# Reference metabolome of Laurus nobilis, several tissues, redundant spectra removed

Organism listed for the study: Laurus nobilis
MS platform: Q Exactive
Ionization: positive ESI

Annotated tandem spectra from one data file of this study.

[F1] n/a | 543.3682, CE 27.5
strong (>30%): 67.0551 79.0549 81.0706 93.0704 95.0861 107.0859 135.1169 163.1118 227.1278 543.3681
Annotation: The ion is C33H51O6+. Estimated probability 0.94.
Peaks: 67.0551 C5H7+ | 79.0549 C6H7+ | 81.0706 C6H9+ | 93.0704 C7H9+ | 95.0861 C7H11+ | 107.0859 C8H11+ | 135.1169 C10H15+ | 163.1118 C11H15O+ | 227.1278 C12H19O4+ | 543.3681 C33H51O6+ (precursor)

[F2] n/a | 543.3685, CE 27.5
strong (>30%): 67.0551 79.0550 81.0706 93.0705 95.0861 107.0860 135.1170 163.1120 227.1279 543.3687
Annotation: The ion is C33H51O6+. Estimated probability 0.94.
Peaks: 67.0551 C5H7+ | 79.0550 C6H7+ | 81.0706 C6H9+ | 93.0705 C7H9+ | 95.0861 C7H11+ | 107.0860 C8H11+ | 135.1170 C10H15+ | 163.1120 C11H15O+ | 227.1279 C12H19O4+ | 543.3687 C33H51O6+ (precursor)

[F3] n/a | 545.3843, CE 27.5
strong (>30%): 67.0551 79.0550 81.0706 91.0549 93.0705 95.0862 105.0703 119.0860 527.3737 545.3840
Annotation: The ion is C33H53O6+. Estimated probability 0.94.
Peaks: 67.0551 C5H7+ | 79.0550 C6H7+ | 81.0706 C6H9+ | 91.0549 C7H7+ | 93.0705 C7H9+ | 95.0862 C7H11+ | 105.0703 C8H9+ | 119.0860 C9H11+ | 527.3737 C33H51O5+ (H2O lost) | 545.3840 C33H53O6+ (precursor)

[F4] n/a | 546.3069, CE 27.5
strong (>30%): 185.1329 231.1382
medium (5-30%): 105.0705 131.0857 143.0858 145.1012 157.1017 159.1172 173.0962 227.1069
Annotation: Ion C30H44NO8+, likely [M+NH4]+ of C30H40O8; structure open. Class: Prenol lipids. Estimated probability 0.99.
Peaks: 105.0705 C8H9+ | 131.0857 C10H11+ | 143.0858 C11H11+ | 145.1012 C11H13+ | 157.1017 C12H13+ | 159.1172 C12H15+ | 173.0962 C12H13O+ | 185.1329 C14H17+ | 227.1069 C15H15O2+ | 231.1382 C15H19O2+

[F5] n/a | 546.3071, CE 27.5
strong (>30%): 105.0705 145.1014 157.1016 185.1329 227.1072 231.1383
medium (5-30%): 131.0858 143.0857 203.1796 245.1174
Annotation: Ion C30H44NO8+, likely [M+NH4]+ of C30H40O8; structure open. Class: Prenol lipids. Estimated probability 0.98.
Peaks: 105.0705 C8H9+ | 131.0858 C10H11+ | 143.0857 C11H11+ | 145.1014 C11H13+ | 157.1016 C12H13+ | 185.1329 C14H17+ | 203.1796 C15H23+ | 227.1072 C15H15O2+ | 231.1383 C15H19O2+ | 245.1174 C15H17O3+

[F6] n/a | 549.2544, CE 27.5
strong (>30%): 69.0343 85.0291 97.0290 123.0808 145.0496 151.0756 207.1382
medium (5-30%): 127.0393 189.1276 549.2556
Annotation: The ion is C25H41O13+. Estimated probability 1.00.
Peaks: 69.0343 C4H5O+ | 85.0291 C4H5O2+ | 97.0290 C5H5O2+ | 123.0808 C8H11O+ | 127.0393 C6H7O3+ | 145.0496 C6H9O4+ | 151.0756 C9H11O2+ | 189.1276 C13H17O+ | 207.1382 C13H19O2+ | 549.2556 C25H41O13+ (precursor)

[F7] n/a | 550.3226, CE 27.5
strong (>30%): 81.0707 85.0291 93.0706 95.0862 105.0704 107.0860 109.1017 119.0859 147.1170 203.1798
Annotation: Ion C26H48NO11+, likely [M+NH4]+ of C26H44O11; structure open. Class: Prenol lipids. Estimated probability 0.97.
Peaks: 81.0707 C6H9+ | 85.0291 C4H5O2+ | 93.0706 C7H9+ | 95.0862 C7H11+ | 105.0704 C8H9+ | 107.0860 C8H11+ | 109.1017 C8H13+ | 119.0859 C9H11+ | 147.1170 C11H15+ | 203.1798 C15H23+

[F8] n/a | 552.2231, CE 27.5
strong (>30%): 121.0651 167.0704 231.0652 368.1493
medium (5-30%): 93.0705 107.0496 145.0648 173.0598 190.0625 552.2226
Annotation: Formula C30H33NO9 ([M+H]+), rings plus double bonds: 15. No structure assigned.
Peaks: 93.0705 C7H9+ | 107.0496 C7H7O+ | 121.0651 C8H9O+ | 145.0648 C10H9O+ | 167.0704 C9H11O3+ | 173.0598 C11H9O2+ | 190.0625 C11H10O3+• | 231.0652 C13H11O4+ | 368.1493 C21H22NO5+ | 552.2226 C30H34NO9+ (precursor)

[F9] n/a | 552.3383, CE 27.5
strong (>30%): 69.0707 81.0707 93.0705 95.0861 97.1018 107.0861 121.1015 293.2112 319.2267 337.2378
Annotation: Ion C26H50NO11+, likely [M+NH4]+ of C26H46O11; structure open. Estimated probability 0.91.
Peaks: 69.0707 C5H9+ | 81.0707 C6H9+ | 93.0705 C7H9+ | 95.0861 C7H11+ | 97.1018 C7H13+ | 107.0861 C8H11+ | 121.1015 C9H13+ | 293.2112 C18H29O3+

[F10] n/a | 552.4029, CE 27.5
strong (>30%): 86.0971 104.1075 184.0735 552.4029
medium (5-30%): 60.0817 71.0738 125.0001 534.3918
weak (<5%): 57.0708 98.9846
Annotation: Lipid: LPC 20:0 (C28H58NO7P, [M+H]+). The spectrum gives chain length, not branching or attachment site.
Peaks: 60.0817 C3H10N+ | 86.0971 C5H12N+ | 104.1075 C5H14NO+ | 125.0001 C2H6O4P+ | 184.0735 C5H15NO4P+ | 534.3918 C28H57NO6P+ (H2O lost) | 552.4029 C28H59NO7P+ (precursor)

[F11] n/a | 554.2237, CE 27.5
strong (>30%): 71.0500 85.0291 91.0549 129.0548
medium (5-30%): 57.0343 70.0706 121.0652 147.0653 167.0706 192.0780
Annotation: Ion C26H36NO12+, likely [M+NH4]+ of C26H32O12; structure open. Estimated probability 0.97.
Peaks: 57.0343 C3H5O+ | 71.0500 C4H7O+ | 85.0291 C4H5O2+ | 91.0549 C7H7+ | 121.0652 C8H9O+ | 129.0548 C6H9O3+ | 147.0653 C6H11O4+ | 167.0706 C9H11O3+

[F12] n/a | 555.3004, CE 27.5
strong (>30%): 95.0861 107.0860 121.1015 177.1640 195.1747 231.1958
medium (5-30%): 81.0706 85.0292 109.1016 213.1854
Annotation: Ion C25H47O13+, likely [M+H]+ of C25H46O13; structure open. Estimated probability 0.94.
Peaks: 81.0706 C6H9+ | 85.0292 C4H5O2+ | 95.0861 C7H11+ | 107.0860 C8H11+ | 109.1016 C8H13+ | 121.1015 C9H13+ | 177.1640 C13H21+ | 195.1747 C13H23O+ | 213.1854 C13H25O2+ | 231.1958 C13H27O3+

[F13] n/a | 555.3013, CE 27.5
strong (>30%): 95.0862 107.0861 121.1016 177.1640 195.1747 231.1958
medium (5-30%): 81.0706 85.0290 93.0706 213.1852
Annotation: The ion is C25H47O13+. Estimated probability 1.00.
Peaks: 81.0706 C6H9+ | 85.0290 C4H5O2+ | 93.0706 C7H9+ | 95.0862 C7H11+ | 107.0861 C8H11+ | 121.1016 C9H13+ | 177.1640 C13H21+ | 195.1747 C13H23O+ | 213.1852 C13H25O2+ | 231.1958 C13H27O3+

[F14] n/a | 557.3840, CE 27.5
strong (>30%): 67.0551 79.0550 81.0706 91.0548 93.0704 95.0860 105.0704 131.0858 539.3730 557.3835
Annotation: The ion is C34H53O6+. Estimated probability 1.00.
Peaks: 67.0551 C5H7+ | 79.0550 C6H7+ | 81.0706 C6H9+ | 91.0548 C7H7+ | 93.0704 C7H9+ | 95.0860 C7H11+ | 105.0704 C8H9+ | 131.0858 C10H11+ | 539.3730 C34H51O5+ (H2O lost) | 557.3835 C34H53O6+ (precursor)

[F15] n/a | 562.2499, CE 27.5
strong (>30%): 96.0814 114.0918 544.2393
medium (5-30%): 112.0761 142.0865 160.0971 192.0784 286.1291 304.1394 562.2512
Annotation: Tentative composition C25H40NO13+. Estimated probability 0.52.
Peaks: 96.0814 C6H10N+ | 112.0761 C6H10NO+ | 114.0918 C6H12NO+ | 142.0865 C7H12NO2+ | 160.0971 C7H14NO3+ | 286.1291 C13H20NO6+ | 304.1394 C13H22NO7+ | 544.2393 C25H38NO12+ (H2O lost) | 562.2512 C25H40NO13+ (precursor)

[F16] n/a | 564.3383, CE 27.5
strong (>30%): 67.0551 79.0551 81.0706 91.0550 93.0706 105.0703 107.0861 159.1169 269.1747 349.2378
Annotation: Ion C27H50NO11+, likely [M+NH4]+ of C27H46O11; structure open. Estimated probability 0.94.
Peaks: 67.0551 C5H7+ | 79.0551 C6H7+ | 81.0706 C6H9+ | 91.0550 C7H7+ | 93.0706 C7H9+ | 105.0703 C8H9+ | 107.0861 C8H11+ | 159.1169 C12H15+ | 269.1747 C15H25O4+

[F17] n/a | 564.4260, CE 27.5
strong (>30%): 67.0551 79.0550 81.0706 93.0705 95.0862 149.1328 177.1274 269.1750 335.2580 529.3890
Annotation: Ion C33H58NO6+, likely [M+NH4]+ of C33H54O6; structure open. Estimated probability 0.99.
Peaks: 67.0551 C5H7+ | 79.0550 C6H7+ | 81.0706 C6H9+ | 93.0705 C7H9+ | 95.0862 C7H11+ | 149.1328 C11H17+ | 177.1274 C12H17O+ | 269.1750 C15H25O4+ | 335.2580 C21H35O3+ | 529.3890 C33H53O5+ (H2O + NH3 lost)

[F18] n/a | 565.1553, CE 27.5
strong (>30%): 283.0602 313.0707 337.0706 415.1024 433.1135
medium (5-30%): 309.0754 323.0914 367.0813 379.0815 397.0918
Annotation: Ion C26H29O14+, likely [M+H]+ of C26H28O14; structure open. Estimated probability 0.92.
Peaks: 283.0602 C16H11O5+ | 313.0707 C17H13O6+ | 323.0914 C19H15O5+ | 337.0706 C19H13O6+ | 367.0813 C20H15O7+ | 397.0918 C21H17O8+ | 415.1024 C21H19O9+ | 433.1135 C21H21O10+
Candidates for C26H28O14 [M+H]+, with the chance of each: O=c1cc(-c2ccc(O)cc2)oc2c(C3OC(CO)C(O)C(O)C3OC3OCC(O)C(O)C3O)c(O)cc(O)c12 0.33 | Isovitexin 2''-O-arabinoside, O=c1cc(-c2ccc(O)cc2)oc2cc(O)c(C3OC(CO)C(O)C(O)C3OC3OCC(O)C(O)C3O)c(O)c12 0.13 | other 0.54

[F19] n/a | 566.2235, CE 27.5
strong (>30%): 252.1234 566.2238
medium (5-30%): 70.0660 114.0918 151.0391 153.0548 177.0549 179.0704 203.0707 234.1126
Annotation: Ion C27H36NO12+, likely [M+H]+ of C27H35NO12; structure open. Estimated probability 0.98.
Peaks: 70.0660 C4H8N+ | 114.0918 C6H12NO+ | 151.0391 C8H7O3+ | 153.0548 C8H9O3+ | 177.0549 C10H9O3+ | 179.0704 C10H11O3+ | 203.0707 C12H11O3+ | 234.1126 C13H16NO3+ | 252.1234 C13H18NO4+ | 566.2238 C27H36NO12+ (precursor)

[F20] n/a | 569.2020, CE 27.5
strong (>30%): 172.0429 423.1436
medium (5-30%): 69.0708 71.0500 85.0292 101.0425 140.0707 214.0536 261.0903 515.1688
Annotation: Unassigned.

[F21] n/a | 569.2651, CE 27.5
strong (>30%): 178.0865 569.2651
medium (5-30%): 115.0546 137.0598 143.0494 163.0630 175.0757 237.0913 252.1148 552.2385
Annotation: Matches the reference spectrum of Lindoldhamine (R,R). Formula C34H36N2O6, ion [M+H]+, structure c1(Oc2ccc(CC3NCCc4cc(OC)c(O)cc43)cc2)cc(CC2NCCc3cc(OC)c(O)cc32)ccc1O.
Peaks: 115.0546 C9H7+ | 137.0598 C8H9O2+ | 143.0494 C10H7O+ | 163.0630 C9H9NO2+• | 175.0757 C11H11O2+ | 178.0865 C10H12NO2+ (*C1NCCc2cc(OC)c(O)cc21) | 237.0913 C16H13O2+ | 569.2651 C34H37N2O6+ (precursor)

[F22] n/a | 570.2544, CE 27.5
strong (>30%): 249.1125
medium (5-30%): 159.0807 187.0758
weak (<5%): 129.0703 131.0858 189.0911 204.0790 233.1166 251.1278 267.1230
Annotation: Ion C27H40NO12+, likely [M+NH4]+ of C27H36O12; structure open. Class: Lignan glycosides. Estimated probability 1.00.
Peaks: 131.0858 C10H11+ | 159.0807 C11H11O+ | 187.0758 C12H11O2+ | 189.0911 C12H13O2+ | 249.1125 C14H17O4+ | 251.1278 C14H19O4+ | 267.1230 C14H19O5+
Candidates for C27H36O12 [M+NH4]+, with the chance of each: Lyoniside, COc1cc(C2c3c(cc(OC)c(O)c3OC)CC(CO)C2COC2OCC(O)C(O)C2O)cc(OC)c1O 0.23 | COc1cc(C2c3c(cc(OC)c(O)c3OC)CC(COC3OCC(O)C(O)C3O)C2CO)cc(OC)c1O (in silico) 0.06 | other 0.71

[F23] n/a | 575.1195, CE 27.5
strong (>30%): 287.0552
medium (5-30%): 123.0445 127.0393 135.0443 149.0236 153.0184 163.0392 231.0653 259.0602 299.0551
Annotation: Ion C30H23O12+, likely [M+H]+ of C30H22O12; structure open. Estimated probability 0.96.
Peaks: 123.0445 C7H7O2+ | 127.0393 C6H7O3+ | 135.0443 C8H7O2+ | 149.0236 C8H5O3+ | 153.0184 C7H5O4+ | 163.0392 C9H7O3+ | 231.0653 C13H11O4+ | 259.0602 C14H11O5+ | 287.0552 C15H11O6+ | 299.0551 C16H11O6+
Candidates for C30H22O12 [M+H]+, with the chance of each: O=C1Cc2c(O)cc3c(c2OC1c1ccc(O)c(O)c1)C1c2c(O)cc(O)cc2OC(c2ccc(O)c(O)c2)(O3)C1O (in silico) 0.06 | O=C1Cc2c(O)cc(O)c(C3C(=O)C(c4ccc(O)c(O)c4)Oc4cc(O)cc(O)c43)c2OC1c1ccc(O)c(O)c1 0.04 | other 0.90

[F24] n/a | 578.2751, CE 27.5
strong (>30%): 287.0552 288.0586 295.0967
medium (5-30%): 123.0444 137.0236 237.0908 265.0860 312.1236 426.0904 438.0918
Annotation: No confident match or formula.

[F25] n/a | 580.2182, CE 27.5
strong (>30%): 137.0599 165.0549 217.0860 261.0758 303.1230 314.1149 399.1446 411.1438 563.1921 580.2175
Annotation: Level 4: C31H34NO10+.
Peaks: 137.0599 C8H9O2+ | 165.0549 C9H9O3+ | 217.0860 C13H13O3+ | 261.0758 C14H13O5+ | 303.1230 C17H19O5+ | 314.1149 C18H18O5+• | 399.1446 C22H23O7+ | 411.1438 C23H23O7+ | 563.1921 C31H31O10+ (NH3 lost) | 580.2175 C31H34NO10+ (precursor)

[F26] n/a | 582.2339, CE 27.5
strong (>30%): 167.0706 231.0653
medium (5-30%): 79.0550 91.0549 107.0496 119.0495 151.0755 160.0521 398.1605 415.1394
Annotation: Ion C31H36NO10+; neutral C31H35NO10, RDBE 15; structure open.
Peaks: 79.0550 C6H7+ | 91.0549 C7H7+ | 107.0496 C7H7O+ | 119.0495 C8H7O+ | 151.0755 C9H11O2+ | 167.0706 C9H11O3+ | 231.0653 C13H11O4+ | 398.1605 C22H24NO6+ | 415.1394 C22H23O8+

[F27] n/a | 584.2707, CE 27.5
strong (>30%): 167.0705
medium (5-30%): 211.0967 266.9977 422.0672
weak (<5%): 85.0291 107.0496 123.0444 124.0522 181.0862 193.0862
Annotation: Ion C28H42NO12+, likely [M+NH4]+ of C28H38O12; structure open. Estimated probability 0.95.
Peaks: 167.0705 C9H11O3+ | 193.0862 C11H13O3+ | 211.0967 C11H15O4+

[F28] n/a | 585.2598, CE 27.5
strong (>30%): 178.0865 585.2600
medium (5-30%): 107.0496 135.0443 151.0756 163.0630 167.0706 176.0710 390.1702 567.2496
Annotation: Ion C34H37N2O7+, likely [M+H]+ of C34H36N2O7; structure open. Estimated probability 0.88.
Peaks: 107.0496 C7H7O+ | 135.0443 C8H7O2+ | 151.0756 C9H11O2+ | 163.0630 C9H9NO2+• | 167.0706 C9H11O3+ | 176.0710 C10H10NO2+ | 178.0865 C10H12NO2+ | 390.1702 C24H24NO4+ | 567.2496 C34H35N2O6+ (H2O lost) | 585.2600 C34H37N2O7+ (precursor)

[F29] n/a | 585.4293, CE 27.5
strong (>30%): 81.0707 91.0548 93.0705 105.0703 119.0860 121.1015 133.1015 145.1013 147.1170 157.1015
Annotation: Tentative: Antheraxanthin (C40H56O3, [M+H]+), CC(C=CC=C(C)C=CC1=C(C)CC(O)CC1(C)C)=CC=CC=C(C)C=CC=C(C)C=CC12OC1(C)CC(O)CC2(C)C, or a close isomer. Belongs to Lipids and lipid-like molecules / Prenol lipids.
Peaks: 93.0705 C7H9+ | 105.0703 C8H9+ | 119.0860 C9H11+ | 121.1015 C9H13+ | 133.1015 C10H13+ | 145.1013 C11H13+ | 147.1170 C11H15+ | 157.1015 C12H13+

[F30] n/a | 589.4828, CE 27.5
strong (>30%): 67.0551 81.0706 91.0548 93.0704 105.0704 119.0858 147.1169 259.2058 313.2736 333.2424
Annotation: Ion C37H65O5+, likely [M+H]+ of C37H64O5; structure open. Class: Glycerolipids. Estimated probability 0.92.
Peaks: 67.0551 C5H7+ | 81.0706 C6H9+ | 91.0548 C7H7+ | 93.0704 C7H9+ | 105.0704 C8H9+ | 119.0858 C9H11+ | 147.1169 C11H15+ | 259.2058 C18H27O+ | 313.2736 C19H37O3+ | 333.2424 C21H33O3+
